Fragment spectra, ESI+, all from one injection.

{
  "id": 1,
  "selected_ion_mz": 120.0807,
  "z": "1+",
  "msms": [[50.9185, 1], [90.9113, 2], [91.0539, 3, "C7H7+ loss of CH3N"], [93.0448, 2], [93.0700, 9, "C7H9+ loss of HCN"], [95.0488, 3], [103.0542, 36, "C8H7+ loss of NH3"], [120.0807, 100, "precursor"]]
}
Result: Ion formula C8H10N+; adduct and structure open. Possibly formed in the source. (p = 1.00). It comes off at 4.7 min.

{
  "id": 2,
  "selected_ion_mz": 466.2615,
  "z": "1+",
  "msms": [[81.0697, 14, "C6H9+"], [93.0697, 16, "C7H9+"], [95.0853, 16, "C7H11+"], [105.0698, 19, "C8H9+"], [107.0855, 14, "C8H11+"], [119.0853, 20, "C9H11+"], [121.1011, 18, "C9H13+"], [126.0218, 100, "C2H8NO3S+"], [133.1011, 18, "C10H13+"], [145.1010, 13, "C11H13+"], [147.1166, 11, "C11H15+"], [157.1008, 10, "C12H13+"], [159.1168, 17, "C12H15+"], [161.1324, 16, "C12H17+"], [185.1323, 12, "C14H17+"], [199.1481, 11, "C15H19+"], [281.2256, 22], [305.2265, 14], [323.2363, 37, "C23H31O+"], [341.2466, 14, "C23H33O2+"], [448.2504, 32], [466.2614, 46, "precursor"]]
}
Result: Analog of FA 20:5 amide of taurine; mass difference +56.0262, +C3H4O. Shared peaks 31, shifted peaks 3. Likely C25H39NO5S, observed as [M+H]+. The scaffold is a hypothesis. It comes off at 4.8 min.

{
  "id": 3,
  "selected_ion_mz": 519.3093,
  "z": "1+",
  "msms": [[81.0698, 8, "C6H9+"], [93.0698, 9, "C7H9+"], [95.0855, 10, "C7H11+"], [105.0699, 9, "C8H9+"], [107.0855, 8, "C8H11+"], [121.1012, 7, "C9H13+"], [126.0218, 61, "C2H8NO3S+"], [133.1010, 9, "C10H13+"], [145.1011, 8, "C11H13+"], [147.1163, 9, "C11H15+"], [157.1014, 7], [159.1170, 11, "C12H15+"], [161.1320, 9, "C12H17+"], [173.1323, 8, "C13H17+"], [199.1481, 8, "C15H19+"], [281.2258, 12], [305.2261, 8], [323.2369, 21], [341.2483, 9, "C23H33O2+"], [448.2518, 21, "C25H38NO4S+ loss of H9NO3"], [466.2613, 100, "C25H40NO5S+ loss of 2 H2O + NH3"], [484.2715, 13, "C25H42NO6S+ loss of H2O + NH3"]]
}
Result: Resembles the [M+NH4]+ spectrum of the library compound (CC(CCC(=O)O)C1CCC2C3C(O)CC4CC(NCCS(=O)(=O)O)CCC4(C)C3CCC12C, m/z 517.3306); the precursor differs by +O -CH2. (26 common, 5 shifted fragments) Formula C25H43NO7S, [M+NH4]+. The formula is firmer than the structure. It comes off at 4.8 min.

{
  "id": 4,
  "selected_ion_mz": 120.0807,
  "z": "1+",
  "msms": [[75.9721, 2], [79.1091, 2], [91.0542, 4, "C7H7+ loss of CH3N"], [93.0697, 6, "C7H9+ loss of HCN"], [103.0542, 36, "C8H7+ loss of NH3"], [120.0807, 100, "precursor"]]
}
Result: Ion formula C8H10N+; adduct and structure open. Possibly formed in the source. (p = 1.00). It comes off at 4.8 min.

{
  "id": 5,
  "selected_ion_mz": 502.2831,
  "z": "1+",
  "msms": [[81.0698, 17, "C6H9+"], [91.0630, 12], [93.0698, 15, "C7H9+"], [95.0854, 19, "C7H11+"], [105.0696, 16, "C8H9+"], [107.0854, 15, "C8H11+"], [109.1010, 15, "C8H13+"], [119.0857, 14, "C9H11+"], [121.1009, 17, "C9H13+"], [126.0218, 100, "C2H8NO3S+"], [133.1012, 16, "C10H13+"], [145.1014, 12, "C11H13+"], [147.1167, 12, "C11H15+"], [157.1011, 15, "C12H13+"], [159.1172, 14, "C12H15+"], [173.1323, 16, "C13H17+"], [281.2267, 18], [305.2261, 13], [323.2360, 40, "C23H31O+"], [341.2469, 17, "C23H33O2+"], [448.2507, 30], [466.2605, 67, "C25H40NO5S+ loss of 2 H2O"]]
}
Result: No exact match. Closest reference: Taurodeoxycholic acid, CC(CCC(=O)NCCS(=O)(=O)O)C1CCC2C3CCC4CC(O)CCC4(C)C3CC(O)C12C ([M+H]+ 500.3040), shifted by +1.9793 (+O -CH2). (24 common, 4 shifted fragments) That gives C25H43NO7S ([M+H]+). The formula is firmer than the structure. It comes off at 4.8 min.

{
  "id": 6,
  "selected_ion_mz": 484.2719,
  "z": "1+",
  "msms": [[81.0699, 12, "C6H9+"], [91.0625, 13], [93.0699, 10, "C7H9+"], [95.0856, 13, "C7H11+"], [105.0700, 15, "C8H9+"], [107.0857, 10, "C8H11+"], [109.1012, 12, "C8H13+"], [119.0856, 13, "C9H11+"], [121.1009, 13, "C9H13+"], [126.0218, 100, "C2H8NO3S+"], [131.0856, 14, "C10H11+"], [133.1011, 14, "C10H13+"], [145.1015, 14, "C11H13+"], [147.1162, 9, "C11H15+"], [159.1170, 18, "C12H15+"], [173.1328, 10, "C13H17+"], [305.2262, 11, "C23H29+"], [323.2365, 27, "C23H31O+"], [341.2479, 17, "C23H33O2+"], [448.2515, 13, "C25H38NO4S+ loss of 2 H2O"], [466.2607, 77, "C25H40NO5S+ loss of H2O"], [484.2700, 9, "precursor"]]
}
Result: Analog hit: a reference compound | CC(CCC(=O)O)C1CCC2C3C(O)CC4CC(NCCS(=O)(=O)O)CCC4(C)C3CCC12C | [M+H]+ | delta -16.0313 | -CH4. 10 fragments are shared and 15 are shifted. That gives C25H41NO6S ([M+H]+). The link is tentative. It comes off at 4.8 min.

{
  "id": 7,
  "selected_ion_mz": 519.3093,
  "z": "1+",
  "msms": [[81.0698, 12, "C6H9+"], [95.0853, 13, "C7H11+"], [107.0853, 10, "C8H11+"], [119.0852, 8, "C9H11+"], [121.1009, 11, "C9H13+"], [126.0217, 62, "C2H8NO3S+"], [131.0857, 13, "C10H11+"], [133.1008, 11, "C10H13+"], [135.1164, 10, "C10H15+"], [145.1006, 11, "C11H13+"], [147.1170, 6, "C11H15+"], [159.1164, 17, "C12H15+"], [161.1324, 10, "C12H17+"], [171.1168, 7, "C13H15+"], [263.1768, 7], [281.2261, 17], [305.2248, 9], [323.2370, 20], [341.2477, 11, "C23H33O2+"], [448.2508, 25, "C25H38NO4S+ loss of H9NO3"], [466.2618, 100, "C25H40NO5S+ loss of 2 H2O + NH3"], [484.2683, 15]]
}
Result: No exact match. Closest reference: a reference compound, CC(CCC(=O)O)C1CCC2C3C(O)CC4CC(NCCS(=O)(=O)O)CCC4(C)C3CCC12C ([M+NH4]+ 517.3306), shifted by +1.9793 (+O -CH2). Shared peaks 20, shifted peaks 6. Formula C25H43NO7S, [M+NH4]+. The link is tentative. It comes off at 4.8 min.

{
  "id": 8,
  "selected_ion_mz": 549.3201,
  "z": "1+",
  "msms": [[81.0697, 6, "C6H9+"], [93.0697, 10, "C7H9+"], [95.0854, 10, "C7H11+"], [105.0697, 8, "C8H9+"], [107.0854, 8, "C8H11+"], [119.0855, 8, "C9H11+"], [121.1008, 8, "C9H13+"], [126.0218, 100, "C2H8NO3S+"], [131.0857, 7, "C10H11+"], [133.1011, 9, "C10H13+"], [145.1012, 7, "C11H13+"], [147.1165, 8, "C11H15+"], [157.1010, 8, "C12H13+"], [159.1165, 13, "C12H15+"], [175.1115, 6, "C12H15O+"], [208.0631, 9, "C7H14NO4S+"], [335.2366, 21], [353.2462, 21], [371.2566, 8], [460.2510, 29], [478.2608, 50, "C26H40NO5S+ loss of H9NO3"], [496.2719, 52, "C26H42NO6S+ loss of 2 H2O + NH3"]]
}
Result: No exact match. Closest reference: Taurocholic acid, CC(CCC(=O)NCCS(=O)(=O)O)C1CCC2C3C(O)CC4CC(O)CCC4(C)C3CC(O)C12C ([M+NH4]+ 533.3255), shifted by +15.9949 (+O). (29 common, 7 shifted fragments) Formula C26H45NO8S, [M+NH4]+. The formula is firmer than the structure. It comes off at 4.9 min.

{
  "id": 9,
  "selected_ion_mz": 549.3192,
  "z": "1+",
  "msms": [[81.0697, 9, "C6H9+"], [93.0698, 10, "C7H9+"], [95.0853, 10, "C7H11+"], [105.0700, 8, "C8H9+"], [107.0855, 8, "C8H11+"], [119.0855, 10, "C9H11+"], [126.0218, 100, "C2H8NO3S+"], [131.0855, 8, "C10H11+"], [133.1009, 8, "C10H13+"], [145.1010, 9, "C11H13+"], [147.1167, 9, "C11H15+"], [157.1010, 14, "C12H13+"], [159.1165, 15, "C12H15+"], [175.1117, 13, "C12H15O+"], [208.0637, 8, "C7H14NO4S+"], [211.1479, 9, "C16H19+"], [317.2262, 9], [335.2358, 21], [353.2465, 26], [460.2508, 37], [478.2614, 83, "C26H40NO5S+ loss of H9NO3"], [496.2719, 53, "C26H42NO6S+ loss of 2 H2O + NH3"]]
}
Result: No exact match. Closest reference: Taurocholic acid, CC(CCC(=O)NCCS(=O)(=O)O)C1CCC2C3C(O)CC4CC(O)CCC4(C)C3CC(O)C12C ([M+NH4]+ 533.3255), shifted by +15.9949 (+O). 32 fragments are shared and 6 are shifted. Ion C26H49N2O8S+, neutral C26H45NO8S. The scaffold is a hypothesis. It comes off at 5.0 min.

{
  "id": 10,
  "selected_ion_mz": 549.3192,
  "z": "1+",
  "msms": [[81.0696, 9, "C6H9+"], [85.0646, 7], [91.0702, 8], [93.0697, 12, "C7H9+"], [95.0852, 11, "C7H11+"], [105.0698, 10, "C8H9+"], [107.0854, 10, "C8H11+"], [126.0219, 100, "C2H8NO3S+"], [131.0850, 8, "C10H11+"], [147.1164, 9, "C11H15+"], [157.1012, 9, "C12H13+"], [159.1169, 10, "C12H15+"], [171.1171, 8, "C13H15+"], [175.1112, 16, "C12H15O+"], [199.1474, 8, "C15H19+"], [208.0631, 7, "C7H14NO4S+"], [317.2249, 9], [335.2357, 24], [353.2465, 20], [460.2497, 37], [478.2610, 70, "C26H40NO5S+ loss of H9NO3"], [496.2717, 48, "C26H42NO6S+ loss of 2 H2O + NH3"]]
}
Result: Level 3: related to the [M+NH4]+ ion of Taurocholic acid, CC(CCC(=O)NCCS(=O)(=O)O)C1CCC2C3C(O)CC4CC(O)CCC4(C)C3CC(O)C12C, with +O (+15.9949 Da). (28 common, 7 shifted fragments) So [M+NH4]+ of C26H45NO8S. The formula is firmer than the structure. It comes off at 5.1 min.

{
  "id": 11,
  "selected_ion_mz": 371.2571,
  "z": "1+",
  "msms": [[67.0543, 10, "C5H7+"], [81.0697, 19, "C6H9+"], [93.0697, 17, "C7H9+"], [95.0857, 13, "C7H11+"], [105.0700, 17, "C8H9+"], [119.0855, 15, "C9H11+"], [131.0856, 13, "C10H11+"], [143.0848, 12, "C11H11+"], [145.1010, 16, "C11H13+"], [157.1012, 23, "C12H13+"], [159.1168, 18, "C12H15+"], [169.1008, 13, "C13H13+"], [171.1169, 10, "C13H15+"], [183.1169, 13, "C14H15+"], [197.1329, 16, "C15H17+"], [211.1478, 18, "C16H19+"], [225.1635, 10], [237.1636, 13], [252.1862, 12], [335.2359, 17, "C24H31O+ loss of 2 H2O"], [353.2467, 96, "C24H33O2+ loss of H2O"], [371.2573, 100, "precursor"]]
}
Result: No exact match. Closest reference: Gitoxigenin, CC12CCC(O)CC1CCC1C2CCC2(C)C(C3=CC(=O)OC3)C(O)CC12O ([M+H-H2O]+ 373.2373), shifted by -1.9793 (+CH2 -O). (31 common, 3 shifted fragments) That gives C24H35O3+. The formula is firmer than the structure. It comes off at 5.1 min.

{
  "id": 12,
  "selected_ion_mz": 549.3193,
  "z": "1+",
  "msms": [[81.0696, 23, "C6H9+"], [93.0698, 25, "C7H9+"], [95.0854, 18, "C7H11+"], [107.0854, 21, "C8H11+"], [119.0852, 22, "C9H11+"], [121.1007, 22, "C9H13+"], [126.0219, 100, "C2H8NO3S+"], [131.0854, 18, "C10H11+"], [133.1010, 15, "C10H13+"], [145.1006, 16, "C11H13+"], [147.1168, 24, "C11H15+"], [157.1006, 15, "C12H13+"], [159.1168, 27, "C12H15+"], [171.1167, 14, "C13H15+"], [175.1108, 18, "C12H15O+"], [335.2375, 41, "C24H31O+"], [337.2506, 19, "C16H37N2O3S+"], [353.2473, 24], [460.2483, 49], [478.2615, 98, "C26H40NO5S+ loss of H9NO3"], [496.2723, 61, "C26H42NO6S+ loss of 2 H2O + NH3"], [513.2836, 18]]
}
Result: Level 3: related to the [M+NH4]+ ion of Taurocholic acid, CC(CCC(=O)NCCS(=O)(=O)O)C1CCC2C3C(O)CC4CC(O)CCC4(C)C3CC(O)C12C, with +O (+15.9949 Da). (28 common, 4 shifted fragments) That gives C26H45NO8S ([M+NH4]+). The scaffold is a hypothesis. It comes off at 5.1 min.

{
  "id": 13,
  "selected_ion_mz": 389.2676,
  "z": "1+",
  "msms": [[81.0698, 33, "C6H9+"], [91.0541, 20, "C7H7+"], [93.0697, 44, "C7H9+"], [95.0853, 35, "C7H11+"], [105.0697, 44, "C8H9+"], [107.0854, 39, "C8H11+"], [109.1011, 20, "C8H13+"], [119.0853, 40, "C9H11+"], [121.1011, 22, "C9H13+"], [133.1009, 33, "C10H13+"], [145.1008, 35, "C11H13+"], [147.1166, 26, "C11H15+"], [157.1012, 21, "C12H13+"], [159.1165, 27, "C12H15+"], [161.1323, 23, "C12H17+"], [167.1069, 25], [173.1323, 21, "C13H17+"], [179.1064, 30, "C11H15O2+"], [201.1632, 30, "C15H21+"], [255.2110, 24], [353.2462, 100, "C24H33O2+ loss of 2 H2O"], [371.2567, 51, "C24H35O3+ loss of H2O"]]
}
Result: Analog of 9-acetyl-17-hydroxy-10,14-dimethyl-20-oxahexacyclo[11.9.0.0<2,10>.0<4,9>.0<14, 19>.0<19,21>]docosane (CC(=O)C12CCCCC1CC1C3CC4OC45CC(O)CCC5(C)C3CCC12C); mass difference +1.9793, +O -CH2. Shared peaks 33, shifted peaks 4. That gives C24H36O4 ([M+H]+). Treat the relationship as a lead only. It comes off at 5.2 min.

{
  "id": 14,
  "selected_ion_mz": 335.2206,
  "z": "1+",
  "msms": [[55.0544, 10, "C4H7+"], [67.0542, 10, "C5H7+"], [71.0491, 12, "C4H7O+"], [79.0540, 16, "C6H7+"], [81.0698, 10, "C6H9+"], [87.0441, 25, "C4H7O2+"], [91.0662, 25], [93.0697, 11, "C7H9+"], [95.0852, 8, "C7H11+"], [101.0596, 12, "C5H9O2+"], [105.0698, 30, "C8H9+"], [117.0698, 23, "C9H9+"], [119.0854, 64, "C9H11+"], [129.0546, 12, "C6H9O3+"], [131.0855, 19, "C10H11+"], [133.1010, 22, "C10H13+"], [175.1481, 38, "C13H19+"], [187.1484, 31, "C14H19+"], [189.1635, 100, "C14H21+"], [299.2003, 26, "C20H27O2+ loss of 2 H2O"], [317.2105, 39, "C20H29O3+ loss of H2O"], [335.2241, 9, "precursor"]]
}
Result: Ion formula C20H31O4+; adduct and structure open. (p = 1.00). It comes off at 5.3 min.

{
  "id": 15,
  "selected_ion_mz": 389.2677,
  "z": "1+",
  "msms": [[67.0543, 17, "C5H7+"], [81.0699, 27, "C6H9+"], [91.0543, 14, "C7H7+"], [93.0696, 23, "C7H9+"], [95.0854, 39, "C7H11+"], [105.0696, 26, "C8H9+"], [107.0852, 24, "C8H11+"], [119.0853, 25, "C9H11+"], [121.1013, 16, "C9H13+"], [131.0856, 15, "C10H11+"], [133.1011, 22, "C10H13+"], [135.1166, 19, "C10H15+"], [145.1011, 20, "C11H13+"], [147.1169, 19, "C11H15+"], [157.1008, 24, "C12H13+"], [159.1169, 28, "C12H15+"], [185.1328, 15, "C14H17+"], [211.1487, 18, "C16H19+"], [335.2361, 28, "C24H31O+ loss of 3 H2O"], [353.2466, 100, "C24H33O2+ loss of 2 H2O"], [371.2569, 86, "C24H35O3+ loss of H2O"], [389.2675, 36, "precursor"]]
}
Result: Ion formula C24H37O4+; adduct and structure open. Class: Steroids and steroid derivatives. (p = 1.00). It comes off at 5.4 min.

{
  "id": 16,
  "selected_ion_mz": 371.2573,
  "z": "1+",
  "msms": [[55.0543, 12], [79.0541, 13, "C6H7+"], [81.0697, 22, "C6H9+"], [93.0699, 22, "C7H9+"], [95.0854, 22, "C7H11+"], [105.0699, 21, "C8H9+"], [107.0853, 17, "C8H11+"], [119.0852, 20, "C9H11+"], [131.0856, 20, "C10H11+"], [133.1011, 20, "C10H13+"], [143.0853, 12, "C11H11+"], [145.1011, 27, "C11H13+"], [147.1162, 16, "C11H15+"], [157.1008, 18, "C12H13+"], [159.1169, 19, "C12H15+"], [171.1164, 14, "C13H15+"], [185.1322, 12, "C14H17+"], [211.1483, 16, "C16H19+"], [225.1634, 13], [335.2346, 20], [353.2465, 71, "C24H33O2+ loss of H2O"], [371.2575, 100, "precursor"]]
}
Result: Level 3: related to the [M+H-H2O]+ ion of Gitoxigenin, CC12CCC(O)CC1CCC1C2CCC2(C)C(C3=CC(=O)OC3)C(O)CC12O, with +CH2 -O (-1.9793 Da). (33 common, 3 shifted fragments) That gives C24H35O3+. The link is tentative. Possibly an in-source product of scan 15. It comes off at 5.4 min.

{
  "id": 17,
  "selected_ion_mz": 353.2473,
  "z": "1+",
  "msms": [[55.0544, 10, "C4H7+"], [79.0541, 8, "C6H7+"], [81.0699, 13, "C6H9+"], [93.0700, 14, "C7H9+"], [95.0854, 11, "C7H11+"], [105.0697, 11, "C8H9+"], [107.0854, 9, "C8H11+"], [119.0858, 12, "C9H11+"], [131.0854, 8, "C10H11+"], [133.1010, 8, "C10H13+"], [143.0853, 10, "C11H11+"], [145.1010, 10, "C11H13+"], [157.1008, 11, "C12H13+"], [159.1167, 11, "C12H15+"], [169.1005, 8, "C13H13+"], [171.1165, 10, "C13H15+"], [185.1323, 10, "C14H17+"], [199.1480, 7, "C15H19+"], [211.1484, 14, "C16H19+"], [253.1944, 10, "C19H25+"], [335.2356, 14, "C24H31O+ loss of H2O"], [353.2466, 100, "precursor"]]
}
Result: Ion formula C24H33O2+; adduct and structure open. Class: Steroids and steroid derivatives. (p = 0.99). It comes off at 5.4 min.

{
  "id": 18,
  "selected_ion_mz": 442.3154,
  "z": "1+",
  "msms": [[81.0699, 10, "C6H9+"], [93.0697, 7, "C7H9+"], [95.0855, 9, "C7H11+"], [105.0698, 11, "C8H9+"], [107.0855, 8, "C8H11+"], [119.0853, 9, "C9H11+"], [131.0855, 7, "C10H11+"], [133.1010, 6, "C10H13+"], [145.1013, 10, "C11H13+"], [147.1168, 6, "C11H15+"], [157.1011, 7, "C12H13+"], [159.1165, 10, "C12H15+"], [171.1164, 9, "C13H15+"], [173.1325, 6, "C13H17+"], [199.1477, 7, "C15H19+"], [213.1634, 8, "C16H21+"], [253.1948, 7], [255.2102, 14], [353.2473, 15, "C24H33O2+ loss of H11NO4"], [371.2575, 100, "C24H35O3+ loss of H9NO3"], [389.2679, 50, "C24H37O4+ loss of 2 H2O + NH3"], [407.2787, 7, "C24H39O5+ loss of H2O + NH3"]]
}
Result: Ion C24H44NO6+, likely [M+NH4]+ of C24H40O6; structure open. Class: Steroids and steroid derivatives. (p = 0.95). It comes off at 5.5 min.
Ranked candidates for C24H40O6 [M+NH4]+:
  1b,3a,7b-Trihydroxy-5b-cholanoic acid, CC12CCC3C(C(O)CC4CC(O)CC(O)C43C)C1CCC2C(O)CCCC(=O)O (0.05)
  CC(CC(O)C(=O)O)C1CC(O)C2C3C(O)CC4CC(O)CCC4(C)C3CCC12C (0.04)
  CC(C(O)CC(=O)O)C1CCC2C3C(O)CC4CC(O)CCC4(C)C3CC(O)C12C (0.03)
  none of these (0.88)

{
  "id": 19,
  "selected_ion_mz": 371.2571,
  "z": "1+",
  "msms": [[81.0699, 11, "C6H9+"], [93.0699, 19, "C7H9+"], [95.0855, 15, "C7H11+"], [105.0698, 21, "C8H9+"], [107.0854, 17, "C8H11+"], [109.1009, 13, "C8H13+"], [119.0855, 15, "C9H11+"], [133.1008, 12, "C10H13+"], [143.0855, 16, "C11H11+"], [145.1010, 25, "C11H13+"], [147.1164, 15, "C11H15+"], [157.1008, 17, "C12H13+"], [159.1166, 27, "C12H15+"], [161.1329, 12, "C12H17+"], [173.1327, 11, "C13H17+"], [185.1326, 10, "C14H17+"], [199.1483, 12, "C15H19+"], [213.1641, 11, "C16H21+"], [253.1947, 26, "C19H25+"], [255.2105, 42, "C19H27+"], [353.2468, 40, "C24H33O2+ loss of H2O"], [371.2575, 100, "precursor"]]
}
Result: Ion formula C24H35O3+; adduct and structure open. Class: Steroids and steroid derivatives. (p = 1.00). It comes off at 5.5 min.

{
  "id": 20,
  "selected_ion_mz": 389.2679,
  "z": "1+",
  "msms": [[67.0541, 8, "C5H7+"], [81.0698, 12, "C6H9+"], [91.0542, 10, "C7H7+"], [93.0698, 13, "C7H9+"], [95.0853, 13, "C7H11+"], [105.0698, 10, "C8H9+"], [107.0855, 12, "C8H11+"], [119.0853, 12, "C9H11+"], [131.0854, 8, "C10H11+"], [133.1009, 10, "C10H13+"], [145.1014, 10, "C11H13+"], [147.1171, 7, "C11H15+"], [157.1009, 9, "C12H13+"], [159.1166, 15, "C12H15+"], [171.1171, 12, "C13H15+"], [173.1323, 9, "C13H17+"], [199.1478, 9, "C15H19+"], [213.1622, 12], [239.1786, 10, "C18H23+"], [353.2467, 13, "C24H33O2+ loss of 2 H2O"], [371.2577, 100, "C24H35O3+ loss of H2O"], [389.2684, 24, "precursor"]]
}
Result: Ion formula C24H37O4+; adduct and structure open. Class: Steroids and steroid derivatives. (p = 1.00). It comes off at 5.5 min.

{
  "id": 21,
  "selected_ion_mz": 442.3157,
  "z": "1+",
  "msms": [[81.0697, 10, "C6H9+"], [91.0542, 6, "C7H7+"], [93.0698, 8, "C7H9+"], [95.0855, 8, "C7H11+"], [105.0698, 10, "C8H9+"], [107.0854, 8, "C8H11+"], [109.1010, 6, "C8H13+"], [119.0855, 10, "C9H11+"], [131.0854, 7, "C10H11+"], [133.1013, 6, "C10H13+"], [145.1013, 11, "C11H13+"], [159.1171, 12, "C12H15+"], [171.1167, 9, "C13H15+"], [173.1327, 5, "C13H17+"], [185.1319, 5, "C14H17+"], [197.1326, 5, "C15H17+"], [199.1478, 7, "C15H19+"], [213.1631, 10, "C16H21+"], [239.1797, 5, "C18H23+"], [353.2466, 8, "C24H33O2+ loss of H11NO4"], [371.2573, 100, "C24H35O3+ loss of H9NO3"], [389.2678, 36, "C24H37O4+ loss of 2 H2O + NH3"]]
}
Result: Ion formula C24H44NO6+; adduct and structure open. Class: Steroids and steroid derivatives. (p = 1.00). It comes off at 5.5 min.

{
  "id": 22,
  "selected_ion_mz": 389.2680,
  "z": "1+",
  "msms": [[81.0699, 14, "C6H9+"], [93.0699, 19, "C7H9+"], [95.0856, 18, "C7H11+"], [105.0697, 19, "C8H9+"], [107.0854, 14, "C8H11+"], [119.0857, 21, "C9H11+"], [131.0854, 14, "C10H11+"], [133.1009, 11, "C10H13+"], [143.0854, 13, "C11H11+"], [145.1010, 22, "C11H13+"], [147.1169, 11, "C11H15+"], [157.1011, 14, "C12H13+"], [159.1166, 16, "C12H15+"], [171.1166, 14, "C13H15+"], [183.1171, 11, "C14H15+"], [185.1325, 11, "C14H17+"], [197.1327, 11, "C15H17+"], [211.1480, 14, "C16H19+"], [335.2358, 14, "C24H31O+ loss of 3 H2O"], [353.2466, 100, "C24H33O2+ loss of 2 H2O"], [371.2576, 71, "C24H35O3+ loss of H2O"], [389.2674, 42, "precursor"]]
}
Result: Ion formula C24H37O4+; adduct and structure open. Class: Steroids and steroid derivatives. (p = 1.00). It comes off at 5.6 min.

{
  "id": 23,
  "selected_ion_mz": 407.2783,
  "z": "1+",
  "msms": [[67.0543, 8, "C5H7+"], [81.0697, 10, "C6H9+"], [91.0540, 8, "C7H7+"], [91.0705, 9], [93.0698, 9, "C7H9+"], [105.0698, 17, "C8H9+"], [107.0856, 12, "C8H11+"], [119.0854, 15, "C9H11+"], [131.0855, 9, "C10H11+"], [133.1014, 13, "C10H13+"], [145.1010, 18, "C11H13+"], [147.1164, 12, "C11H15+"], [157.1008, 13, "C12H13+"], [159.1165, 20, "C12H15+"], [171.1169, 12, "C13H15+"], [243.1379, 10], [253.1927, 10], [255.2102, 20, "C19H27+"], [271.1687, 8], [353.2467, 100, "C24H33O2+ loss of 3 H2O"], [371.2576, 59, "C24H35O3+ loss of 2 H2O"], [389.2681, 10, "C24H37O4+ loss of H2O"]]
}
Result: Ion formula C24H39O5+; adduct and structure open. Class: Steroids and steroid derivatives. (p = 1.00). It comes off at 5.6 min.

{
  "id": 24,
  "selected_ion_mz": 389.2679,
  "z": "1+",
  "msms": [[81.0698, 18, "C6H9+"], [93.0698, 22, "C7H9+"], [95.0854, 21, "C7H11+"], [105.0698, 26, "C8H9+"], [107.0854, 23, "C8H11+"], [119.0854, 26, "C9H11+"], [131.0853, 16, "C10H11+"], [133.1012, 15, "C10H13+"], [143.0853, 17, "C11H11+"], [145.1011, 28, "C11H13+"], [147.1168, 25, "C11H15+"], [157.1012, 15, "C12H13+"], [159.1166, 34, "C12H15+"], [161.1321, 16, "C12H17+"], [171.1164, 16, "C13H15+"], [173.1324, 19, "C13H17+"], [253.1946, 45], [255.2102, 100], [283.2415, 25], [353.2468, 62, "C24H33O2+ loss of 2 H2O"], [371.2573, 89, "C24H35O3+ loss of H2O"], [389.2677, 30, "precursor"]]
}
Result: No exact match. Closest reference: 9-acetyl-17-hydroxy-10,14-dimethyl-20-oxahexacyclo[11.9.0.0<2,10>.0<4,9>.0<14, 19>.0<19,21>]docosane, CC(=O)C12CCCCC1CC1C3CC4OC45CC(O)CCC5(C)C3CCC12C ([M+H]+ 387.2894), shifted by +1.9793 (+O -CH2). 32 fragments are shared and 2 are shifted. Formula C24H36O4, [M+H]+. Treat the relationship as a lead only. It comes off at 5.6 min.

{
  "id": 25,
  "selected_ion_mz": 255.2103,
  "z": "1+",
  "msms": [[67.0543, 5, "C5H7+"], [78.1014, 5], [81.0700, 12, "C6H9+"], [83.0858, 7, "C6H11+"], [91.0690, 5], [93.0700, 8, "C7H9+"], [95.0856, 8, "C7H11+"], [105.0702, 15, "C8H9+"], [107.0857, 8, "C8H11+"], [109.1014, 7, "C8H13+"], [111.0006, 4], [119.0854, 7, "C9H11+"], [128.0069, 4], [131.0857, 8, "C10H11+"], [132.0911, 5], [145.1017, 16, "C11H13+"], [147.1173, 10, "C11H15+"], [159.1169, 17, "C12H15+ loss of C7H12"], [161.1326, 8, "C12H17+ loss of C7H10"], [173.1326, 11, "C13H17+ loss of C6H10"], [185.1313, 5, "C14H17+ loss of C5H10"], [255.2102, 100, "precursor"]]
}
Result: Ion formula C19H27+; adduct and structure open. (p = 0.96). It comes off at 5.6 min.
Ranked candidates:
  Androsterone, CC12CCC3C(CCC4CC(O)CCC43C)C1CCC2=O as [M+H-2H2O]+ (0.17)
  CC12CCCC1C1=CC=C3C=CCCC3(C)C1CC2 as [M+H]+ (0.16)
  none of these (0.67)

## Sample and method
Organism or sample type: Mus musculus
Acquired on: Q Exactive
Study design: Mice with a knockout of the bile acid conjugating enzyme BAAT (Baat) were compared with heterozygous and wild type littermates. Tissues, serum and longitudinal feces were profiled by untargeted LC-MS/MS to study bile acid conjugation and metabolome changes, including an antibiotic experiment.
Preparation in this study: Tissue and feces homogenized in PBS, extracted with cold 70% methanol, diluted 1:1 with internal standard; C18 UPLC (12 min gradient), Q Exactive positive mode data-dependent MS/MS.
Run details: material: ileum; extract: 70% methanol
Dataset: BAAT knockout mouse metabolome
Repository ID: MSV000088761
